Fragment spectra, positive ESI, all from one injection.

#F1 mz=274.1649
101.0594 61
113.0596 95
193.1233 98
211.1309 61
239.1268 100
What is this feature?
Likely formula C13H20O5 ([M+NH4]+, ion C13H24NO5+). Observed at 16.4 min. Collision energy 30.
Peak assignments: 101.0594 C5H9O2+ (loss of C8H15NO3) | 113.0596 C6H9O2+ (loss of C7H15NO3) | 239.1268 C13H19O4+ (loss of H2O + NH3)

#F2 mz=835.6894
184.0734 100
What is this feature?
Ion formula C46H96N2O8P+; adduct and structure open. Likely class: Glycerophospholipids. Observed at 16.4 min. Collision energy 30.
Peak assignments: 184.0734 C5H15NO4P+

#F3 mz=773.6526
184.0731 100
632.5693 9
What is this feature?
[M+H]+ of SM 39:1;O2, C44H89N2O6P. Observed at 16.4 min. Collision energy 30.
Peak assignments: 184.0731 C5H15NO4P+

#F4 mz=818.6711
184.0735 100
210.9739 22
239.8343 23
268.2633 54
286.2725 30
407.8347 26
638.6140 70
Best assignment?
Not annotated. Observed at 16.4 min. Collision energy 30.

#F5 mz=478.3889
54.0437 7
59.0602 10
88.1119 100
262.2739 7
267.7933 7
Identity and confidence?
Ion formula C29H52NO4+; adduct and structure open. Likely class: Steroids and steroid derivatives. Observed at 16.4 min. Collision energy 30.
Peak assignments: 88.1119 C5H14N+

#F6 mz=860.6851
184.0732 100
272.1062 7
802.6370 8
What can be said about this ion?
No annotation. Observed at 16.4 min. Collision energy 30.

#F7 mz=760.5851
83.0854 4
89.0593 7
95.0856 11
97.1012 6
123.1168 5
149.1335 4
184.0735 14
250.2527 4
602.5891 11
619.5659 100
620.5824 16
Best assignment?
Ion formula C42H83NO8P+; adduct and structure open. Likely class: Glycerophospholipids. Observed at 16.4 min. Collision energy 30.
Peak assignments: 83.0854 C6H11+ | 95.0856 C7H11+ | 97.1012 C7H13+ | 123.1168 C9H15+ | 184.0735 C5H15NO4P+ | 619.5659 C40H75O4+ (loss of C2H8NO4P)

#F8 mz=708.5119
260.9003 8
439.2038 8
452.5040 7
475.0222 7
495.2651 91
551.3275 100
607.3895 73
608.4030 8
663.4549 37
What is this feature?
Unassigned. Observed at 16.4 min. Collision energy 30.

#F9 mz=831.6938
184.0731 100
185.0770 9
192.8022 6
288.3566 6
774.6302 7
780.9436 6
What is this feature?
Unassigned. Observed at 16.4 min. Collision energy 30.

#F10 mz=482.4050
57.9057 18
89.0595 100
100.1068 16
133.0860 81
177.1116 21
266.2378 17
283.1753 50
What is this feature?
Likely formula C25H52O7 ([M+NH4]+, ion C25H56NO7+). Likely class: Organooxygen compounds. Observed at 16.4 min. Collision energy 30.
Candidates for C25H52O7 [M+NH4]+, with the chance of each: 0.28 CCCCCCCCCCCCCOCCOCCOCCOCCOCCOCCO | 0.06 CCCCCCCCCCCC(C)OCCOCCOCCOCCOCCOCCO (in silico) | 0.66 none of these
Peak assignments: 283.1753 C12H27O7+ (loss of C13H29N)

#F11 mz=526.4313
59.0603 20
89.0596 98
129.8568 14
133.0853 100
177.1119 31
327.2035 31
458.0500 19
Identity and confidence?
Likely formula C27H56O8 ([M+NH4]+, ion C27H60NO8+). Likely class: Organooxygen compounds. Observed at 16.4 min. Collision energy 30.
Candidates for C27H56O8 [M+NH4]+, with the chance of each: 0.19 CCCCCCCCCCCCCOCCOCCOCCOCCOCCOCCOCCO | 0.10 CCCCCCCCCCCC(C)OCCOCCOCCOCCOCCOCCOCCO (in silico) | 0.71 none of these

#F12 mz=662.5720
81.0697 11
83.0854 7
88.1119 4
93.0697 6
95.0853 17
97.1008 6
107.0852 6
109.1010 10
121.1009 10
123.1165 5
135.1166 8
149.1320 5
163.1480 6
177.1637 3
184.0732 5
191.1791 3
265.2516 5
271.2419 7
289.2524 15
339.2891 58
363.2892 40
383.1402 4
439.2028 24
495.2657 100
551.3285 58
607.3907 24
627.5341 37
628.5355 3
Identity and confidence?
Lipid: DG 18:1_20:3 (C41H72O5, [M+NH4]+). Double-bond positions are not determined. Observed at 16.4 min. Collision energy 30.
Peak assignments: 81.0697 C6H9+ | 83.0854 C6H11+ | 93.0697 C7H9+ | 95.0853 C7H11+ | 97.1008 C7H13+ | 107.0852 C8H11+ | 109.1010 C8H13+ | 121.1009 C9H13+ | 123.1165 C9H15+ | 135.1166 C10H15+ | 149.1320 C11H17+ | 163.1480 C12H19+ | 265.2516 C18H33O+ | 271.2419 C20H31+ | 289.2524 C20H33O+ | 339.2891 C21H39O3+ | 363.2892 C23H39O3+ | 627.5341 C41H71O4+ (loss of H2O + NH3)

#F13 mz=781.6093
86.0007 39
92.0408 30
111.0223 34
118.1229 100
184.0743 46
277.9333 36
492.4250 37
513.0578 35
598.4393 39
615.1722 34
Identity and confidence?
Unknown. Observed at 16.4 min. Collision energy 30.

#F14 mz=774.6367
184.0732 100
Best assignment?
ether phosphatidylcholine; PC O-36:1; C44H88NO7P; [M+H]+. Observed at 16.5 min. Collision energy 30.
Peak assignments: 184.0732 C5H15NO4P+

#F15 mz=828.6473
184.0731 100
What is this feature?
Tentative composition C47H91NO8P+. Observed at 16.5 min. Collision energy 30.
Peak assignments: 184.0731 C5H15NO4P+

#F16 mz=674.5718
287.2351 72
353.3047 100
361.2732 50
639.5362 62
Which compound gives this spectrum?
Likely formula C42H72O5 ([M+NH4]+, ion C42H76NO5+). Likely class: Glycerolipids. Observed at 16.5 min. Collision energy 30.
Peak assignments: 353.3047 C22H41O3+ | 361.2732 C23H37O3+

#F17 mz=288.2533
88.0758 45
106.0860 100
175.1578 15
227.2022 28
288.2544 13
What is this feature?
[M+H]+ of C16H33NO3: Lauryl diethanolamide, CCCCCCCCCCCC(=O)N(CCO)CCO, or an isomer much like it. Likely class: Fatty Acyls. Observed at 16.5 min. Collision energy 30.
Candidates for C16H33NO3 [M+H]+, with the chance of each: 0.16 Lauryl diethanolamide, CCCCCCCCCCCC(=O)N(CCO)CCO | 0.84 none of these
Peak assignments: 88.0758 C4H10NO+ | 106.0860 C4H12NO2+ (loss of C12H22O) | 288.2544 C16H34NO3+ (precursor)

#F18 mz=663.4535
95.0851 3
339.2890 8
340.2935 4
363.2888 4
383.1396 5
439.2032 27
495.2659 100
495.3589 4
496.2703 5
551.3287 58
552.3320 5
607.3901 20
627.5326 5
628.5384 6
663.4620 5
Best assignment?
Tris(2,4-di-tert-butylphenyl)phosphate, C42H63O4P, [M+H]+, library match (level 2). SMILES CC(C)(C)c1ccc(OP(=O)(Oc2ccc(C(C)(C)C)cc2C(C)(C)C)Oc2ccc(C(C)(C)C)cc2C(C)(C)C)c(C(C)(C)C)c1. Class: Organic acids and derivatives > Organic phosphoric acids and derivatives. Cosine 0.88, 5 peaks. Observed at 16.5 min. Collision energy 30.
Peak assignments: 383.1396 C22H24O4P+ | 439.2032 C26H32O4P+ | 495.2659 C30H40O4P+ (loss of C12H24) | 551.3287 C34H48O4P+ (loss of C8H16) | 607.3901 C38H56O4P+ (loss of C4H8)

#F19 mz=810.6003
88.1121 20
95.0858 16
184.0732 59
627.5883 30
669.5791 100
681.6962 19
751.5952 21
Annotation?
Ion formula C46H85NO8P+; adduct and structure open. Likely class: Glycerophospholipids. Observed at 16.5 min. Collision energy 30.
Peak assignments: 88.1121 C5H14N+ | 95.0858 C7H11+ | 184.0732 C5H15NO4P+ | 669.5791 C44H77O4+ (loss of C2H8NO4P)

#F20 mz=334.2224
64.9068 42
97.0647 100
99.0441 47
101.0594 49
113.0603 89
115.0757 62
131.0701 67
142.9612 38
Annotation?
Ion formula C16H32NO6+; adduct and structure open. Observed at 16.5 min. Collision energy 30.
Peak assignments: 97.0647 C6H9O+ | 99.0441 C5H7O2+ | 101.0594 C5H9O2+ | 113.0603 C6H9O2+ | 115.0757 C6H11O2+ | 131.0701 C6H11O3+

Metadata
Organism: Caenorhabditis elegans
Acquired on: Thermo Orbitrap ID-X Tribrid
Study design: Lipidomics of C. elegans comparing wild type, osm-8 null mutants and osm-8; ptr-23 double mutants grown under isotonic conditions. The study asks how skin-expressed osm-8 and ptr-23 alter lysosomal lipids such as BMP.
Sample metadata: genotype: osm-8(dr170) ptr-23(dr180) double mutant; material: whole worms (day 1 adults); time: day 1 adult; medium: NGM plates with OP50, 51 mM NaCl; method: positive mode lipidomics, C18
Data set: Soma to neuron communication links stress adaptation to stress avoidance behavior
